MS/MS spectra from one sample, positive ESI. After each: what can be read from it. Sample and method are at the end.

{"spectrum": "F1", "precursor_mz": 706.5378, "charge": "1+", "mz_array": [706.5359, 565.5178, 184.0720, 185.0755], "intensity_array": [100, 68, 36, 3], "ann": ["precursor", "C36H69O4+", "C5H15NO4P+", ""]}
Result: The ion is C38H77NO8P+. Class: Glycerophospholipids. Retention 417 s.

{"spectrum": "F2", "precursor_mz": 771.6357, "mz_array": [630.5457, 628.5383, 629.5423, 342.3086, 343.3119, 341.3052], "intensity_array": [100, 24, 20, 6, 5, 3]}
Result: Not annotated. Retention 420 s.

{"spectrum": "F3", "precursor_mz": 794.5685, "charge": "1+", "mz_array": [794.5654, 653.5399, 735.4933, 611.4995, 184.0729, 589.5175, 652.5369, 146.9808, 651.5334, 625.5162, 366.3067, 756.5516, 736.5717], "intensity_array": [100, 18, 12, 10, 3, 2, 2, 1, 1, 1, 1, 1, 1], "ann": ["precursor", "", "C40H73NaO8P+", "", "", "", "", "C2H5NaO4P+", "", "", "", "", ""]}
Result: Ion formula probably C43H82NNaO8P+. Retention 397 s.

{"spectrum": "F4", "precursor_mz": 778.5422, "charge": "1+", "mz_array": [778.5462, 637.5195, 478.3290, 593.5500, 528.3464, 650.4280, 551.5033], "intensity_array": [100, 54, 9, 7, 3, 2, 2], "ann": ["", "C42H69O4+", "C24H49NO6P+", "C38H73O4+", "C28H51NO6P+", "", ""]}
Result: [M+H]+ of PE 39:6, C44H76NO8P (rule-based lipid annotation). Retention 400 s.

{"spectrum": "F5", "precursor_mz": 792.5538, "charge": "1+", "mz_array": [651.5353, 792.5555, 365.3053], "intensity_array": [100, 59, 10], "ann": ["C43H71O4+", "precursor", "C23H41O3+"]}
Result: Lipid: PE 40:6 (C45H78NO8P, [M+H]+). Sum composition; the individual chains are not resolved. Retention 400 s.

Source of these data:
Organism: Homo sapiens
Sample: strain: Huh7 Lok cell line; medium: delipidated serum DMEM; treatment: oleic acid; dose: 200 uM; method: QTOF positive mode; genotype: PPP1R3B overexpression; time: 24 h; material: cells
Data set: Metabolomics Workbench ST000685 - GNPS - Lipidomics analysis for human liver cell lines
